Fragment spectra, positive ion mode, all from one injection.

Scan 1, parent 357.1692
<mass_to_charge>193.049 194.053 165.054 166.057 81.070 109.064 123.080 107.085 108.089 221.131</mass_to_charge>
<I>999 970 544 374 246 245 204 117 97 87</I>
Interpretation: Ion formula C21H25O5+; adduct and structure open. This ion alone may not settle the call. Estimated probability 0.94.

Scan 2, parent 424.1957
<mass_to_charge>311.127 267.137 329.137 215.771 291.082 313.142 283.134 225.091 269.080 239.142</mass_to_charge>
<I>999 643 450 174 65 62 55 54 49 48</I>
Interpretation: Ion C21H30NO8+, likely [M+NH4]+ of C21H26O8; structure open. Estimated probability 0.95.

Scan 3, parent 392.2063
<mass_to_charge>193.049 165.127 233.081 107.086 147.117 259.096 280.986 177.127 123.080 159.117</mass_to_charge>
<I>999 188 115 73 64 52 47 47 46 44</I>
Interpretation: Ion C21H30NO6+, likely [M+NH4]+ of C21H26O6; structure open. Estimated probability 0.99.
Ranked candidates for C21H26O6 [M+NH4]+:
- CC(=CCc1c(O)c(C)c2c(c1O)C(=O)OC2)CCC=C(C)CCC(=O)O: 47%
- other: 53%

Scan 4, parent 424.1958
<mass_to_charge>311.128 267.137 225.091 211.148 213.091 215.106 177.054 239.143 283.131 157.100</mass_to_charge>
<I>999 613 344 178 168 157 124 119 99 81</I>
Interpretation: Ion C21H30NO8+, likely [M+NH4]+ of C21H26O8; structure open. Estimated probability 0.95.

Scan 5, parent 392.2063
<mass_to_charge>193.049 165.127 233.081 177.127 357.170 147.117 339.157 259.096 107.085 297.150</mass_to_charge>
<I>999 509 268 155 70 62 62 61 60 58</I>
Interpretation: Ion C21H30NO6+, likely [M+NH4]+ of C21H26O6; structure open. Likely class: Prenol lipids. Estimated probability 0.98.
Ranked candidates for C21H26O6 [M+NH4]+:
- CC(=CCc1c(O)c(C)c2c(c1O)C(=O)OC2)CCC=C(C)CCC(=O)O: 47%
- other: 53%

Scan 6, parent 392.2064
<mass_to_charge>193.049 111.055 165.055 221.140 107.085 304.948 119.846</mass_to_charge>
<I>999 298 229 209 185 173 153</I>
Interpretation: Ion formula C21H30NO6+; adduct and structure open. Estimated probability 0.95.

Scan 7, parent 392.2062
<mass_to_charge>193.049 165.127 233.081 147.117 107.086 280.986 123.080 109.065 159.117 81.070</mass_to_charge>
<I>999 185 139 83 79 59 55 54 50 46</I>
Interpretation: Ion C21H30NO6+, likely [M+NH4]+ of C21H26O6; structure open. Estimated probability 0.99.
Ranked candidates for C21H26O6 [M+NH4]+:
- CC(=CCc1c(O)c(C)c2c(c1O)C(=O)OC2)CCC=C(C)CCC(=O)O: 47%
- other: 53%

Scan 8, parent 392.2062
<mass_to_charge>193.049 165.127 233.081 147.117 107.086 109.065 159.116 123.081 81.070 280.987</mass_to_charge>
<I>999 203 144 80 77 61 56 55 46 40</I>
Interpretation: Ion C21H30NO6+, likely [M+NH4]+ of C21H26O6; structure open. Estimated probability 0.99.
Ranked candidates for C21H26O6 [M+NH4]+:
- CC(=CCc1c(O)c(C)c2c(c1O)C(=O)OC2)CCC=C(C)CCC(=O)O: 47%
- other: 53%

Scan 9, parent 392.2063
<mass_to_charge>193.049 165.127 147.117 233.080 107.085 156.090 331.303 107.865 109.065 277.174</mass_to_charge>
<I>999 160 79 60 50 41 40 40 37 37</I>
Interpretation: Ion C21H30NO6+, likely [M+NH4]+ of C21H26O6; structure open. Likely class: Prenol lipids. Estimated probability 0.97.
Ranked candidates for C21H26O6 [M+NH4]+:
- CC(=CCc1c(O)c(C)c2c(c1O)C(=O)OC2)CCC=C(C)CCC(=O)O: 47%
- other: 53%

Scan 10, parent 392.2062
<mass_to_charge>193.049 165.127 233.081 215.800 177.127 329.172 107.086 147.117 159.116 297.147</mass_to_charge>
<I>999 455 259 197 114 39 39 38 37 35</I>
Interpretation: Ion C21H30NO6+, likely [M+NH4]+ of C21H26O6; structure open. Likely class: Prenol lipids. Estimated probability 0.98.
Ranked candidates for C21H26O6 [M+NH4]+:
- CC(=CCc1c(O)c(C)c2c(c1O)C(=O)OC2)CCC=C(C)CCC(=O)O: 47%
- other: 53%

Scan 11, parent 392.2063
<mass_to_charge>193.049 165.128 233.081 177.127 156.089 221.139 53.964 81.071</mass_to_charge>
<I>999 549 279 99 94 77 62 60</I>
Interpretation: Ion C21H30NO6+, likely [M+NH4]+ of C21H26O6; structure open. Estimated probability 0.97.
Ranked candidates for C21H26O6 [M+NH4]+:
- CC(=CCc1c(O)c(C)c2c(c1O)C(=O)OC2)CCC=C(C)CCC(=O)O: 47%
- other: 53%
